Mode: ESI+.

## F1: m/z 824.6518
- 184.073; 100 = C5H15NO4P+
- 824.650; 14 = precursor
- 185.077; 4
- 641.544; 3
- 146.982; 2
- 765.534; 2
[M+H]+ of PC O-40:4, C48H90NO7P. Estimated probability 0.93. It comes off at 3627 s.

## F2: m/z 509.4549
- 419.388; 100 = C28H51O2+ (loss of C4H10O2)
- 95.085; 87 = C7H11+
- 109.101; 69 = C8H13+
- 135.117; 56 = C10H15+
- 97.101; 55 = C7H13+
- 121.101; 54 = C9H13+
- 401.377; 48
- 149.132; 46 = C11H17+
- 123.117; 43 = C9H15+
- 163.148; 32 = C12H19+
- 111.117; 31 = C8H15+
- 139.112; 24 = C9H15O+
- 137.132; 23 = C10H17+
- 107.085; 22 = C8H11+
- 153.127; 21 = C10H17O+
- 167.143; 19 = C11H19O+
- 177.164; 18 = C13H21+
- 125.096; 17 = C8H13O+
- 181.159; 17 = C12H21O+
- 391.393; 16 = C27H51O+
- 373.382; 16 = C27H49+
- 191.179; 15 = C14H23+
- 93.069; 13 = C7H9+
- 111.080; 12 = C7H11O+
- 205.195; 12 = C15H25+
- 195.174; 11 = C13H23O+
- 417.371; 11
- 97.064; 11 = C6H9O+
Composition C32H61O4+; not identified further. Estimated probability 0.92. It comes off at 3727 s.

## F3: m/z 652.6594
- 634.649; 100 = C42H84NO2+ (loss of H2O)
- 284.294; 39 = C18H38NO+
- 368.388; 21 = C24H50NO+
- 266.284; 20 = C18H36N+
- 616.639; 7 = C42H82NO+ (loss of 2 H2O)
- 302.305; 7 = C18H40NO2+
- 95.085; 2
Likely formula C42H85NO3 ([M+H]+, ion C42H86NO3+). Class: Sphingolipids. Estimated probability 0.99. It comes off at 3838 s.

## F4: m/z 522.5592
- 522.560; 100 = precursor
- 284.295; 15 = C18H38NO+
- 256.263; 15 = C16H34NO+
- 270.279; 5 = C17H36NO+
- 268.300; 1 = C18H38N+
- 504.551; 1 = C35H70N+ (loss of H2O)
- 294.315; 1 = C20H40N+
- 312.326; 1 = C20H42NO+
- 228.232; 1
Likely formula C35H71NO ([M+H]+, ion C35H72NO+). Estimated probability 0.83. It comes off at 3859 s.
Candidates for C35H71NO [M+H]+, with the chance of each: N-heptadecyloctadecanamide, CCCCCCCCCCCCCCCCCNC(=O)CCCCCCCCCCCCCCCCC 0.23; CCCCCCCCCCCCCCCCCCCNC(=O)CCCCCCCCCCCCCCC (in silico) 0.13; N-octadecylheptadecanamide, CCCCCCCCCCCCCCCCCCNC(=O)CCCCCCCCCCCCCCCC 0.03; not listed 0.61

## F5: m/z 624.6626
- 624.664; 100 = precursor
- 296.331; 13 = C20H42N+
- 352.394; 13 = C24H50N+
- 606.654; 7 = C41H84NO+ (loss of H2O)
- 356.389; 5 = C23H50NO+
- 300.326; 4 = C19H42NO+
- 354.373; 2 = C23H48NO+
- 298.310; 2 = C19H40NO+
- 605.642; 2
- 267.268; 1 = C18H35O+
- 269.303; 1
- 312.326; 1 = C20H42NO+
- 268.300; 1 = C18H38N+
- 368.389; 1 = C24H50NO+
- 588.645; 1 = C41H82N+ (loss of 2 H2O)
- 268.272; 1
- 324.338; 1
- 323.330; 1 = C22H43O+
- 353.396; 1
- 297.335; 1
- 607.656; 1
- 338.378; 1 = C23H48N+
- 97.101; 1 = C7H13+
- 355.377; 1
C41H86NO2+ fits the precursor and fragments; [M+H]+ of C41H85NO2. Structure not assigned. It comes off at 3987 s.

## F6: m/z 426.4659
- 426.467; 100 = precursor
- 338.378; 91 = C23H48N+ (loss of C5H12O)
- 356.389; 66 = C23H50NO+ (loss of C5H10)
- 340.394; 7 = C23H50N+ (loss of C5H10O)
- 339.386; 7
- 382.440; 3
- 324.362; 2
Composition C28H60NO+; not identified further. Estimated probability 0.98. It comes off at 4088 s.

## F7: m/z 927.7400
- 927.740; 100 = precursor
- 577.518; 65
- 95.085; 49 = C7H11+
- 645.485; 42
- 671.500; 41 = C43H68NaO4+
- 109.101; 32 = C8H13+
- 351.229; 26 = C22H32NaO2+
- 623.503; 24
- 649.518; 23
- 599.500; 22 = C37H68NaO4+
- 121.101; 20 = C9H13+
- 91.054; 20 = C7H7+
- 135.117; 19 = C10H15+
- 97.101; 18 = C7H13+
- 578.521; 17
- 93.069; 17 = C7H9+
- 123.117; 16 = C9H15+
- 131.085; 16 = C10H11+
- 265.252; 16 = C18H33O+
- 107.085; 13 = C8H11+
- 105.070; 13 = C8H9+
- 672.504; 12
- 646.487; 12
- 119.085; 12 = C9H11+
- 239.237; 11 = C16H31O+
- 117.070; 11 = C9H9+
- 111.117; 9 = C8H15+
- 149.132; 9 = C11H17+
Ion formula probably C59H100NaO6+. It comes off at 4211 s.

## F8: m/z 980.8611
- 633.581; 100 = C41H77O4+
- 679.566; 47 = C45H75O4+
- 653.549; 45 = C43H73O4+
- 95.085; 40 = C7H11+
- 131.085; 32 = C10H11+
- 109.101; 31 = C8H13+
- 313.252; 28 = C22H33O+
- 121.101; 26 = C9H13+
- 681.581; 25 = C45H77O4+
- 119.085; 22 = C9H11+
- 91.054; 21 = C7H7+
- 145.101; 21 = C11H13+
- 135.117; 21 = C10H15+
- 625.517; 20 = C41H69O4+
- 201.164; 20 = C15H21+
- 133.101; 20 = C10H13+
- 117.070; 20 = C9H9+
- 105.070; 19 = C8H9+
- 97.101; 18 = C7H13+
- 659.596; 16 = C43H79O4+
- 93.069; 16 = C7H9+
- 159.117; 16 = C12H15+
- 123.117; 15 = C9H15+
- 605.550; 14 = C39H73O4+
- 707.596; 14 = C47H79O4+
- 651.535; 13 = C43H71O4+
- 173.133; 13 = C13H17+
- 293.283; 13 = C20H37O+
[M+NH4]+ of TG 60:6, C63H110O6 (rule-based lipid annotation). It comes off at 4310 s.

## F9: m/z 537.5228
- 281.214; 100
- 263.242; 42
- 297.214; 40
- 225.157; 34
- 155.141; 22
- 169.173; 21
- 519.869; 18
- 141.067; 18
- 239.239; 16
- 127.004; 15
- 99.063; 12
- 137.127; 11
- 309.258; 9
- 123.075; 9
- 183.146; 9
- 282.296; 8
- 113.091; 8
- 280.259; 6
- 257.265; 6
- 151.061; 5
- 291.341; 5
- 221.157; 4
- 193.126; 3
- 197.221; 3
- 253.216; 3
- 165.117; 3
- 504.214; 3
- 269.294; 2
No confident match or formula. It comes off at 4337 s.

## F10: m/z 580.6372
- 580.638; 100 = precursor
- 300.326; 86 = C19H42NO+
- 562.628; 4 = C39H80N+ (loss of H2O)
- 296.331; 3
- 324.362; 3
- 282.315; 2
- 95.085; 2
- 338.378; 2
Likely formula C39H81NO ([M+H]+, ion C39H82NO+). Class: Organonitrogen compounds. Estimated probability 0.73. It comes off at 4388 s.

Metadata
Sample origin: Homo sapiens
MS platform: LTQ Orbitrap Velos
Study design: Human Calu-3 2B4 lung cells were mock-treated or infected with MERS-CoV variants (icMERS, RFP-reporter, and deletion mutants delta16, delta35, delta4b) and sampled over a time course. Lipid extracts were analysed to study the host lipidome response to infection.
Sample metadata: time: 18 hours; material: Calu-3 2B4 cells; treatment: mock infection; method: lipidomics, positive mode
Project: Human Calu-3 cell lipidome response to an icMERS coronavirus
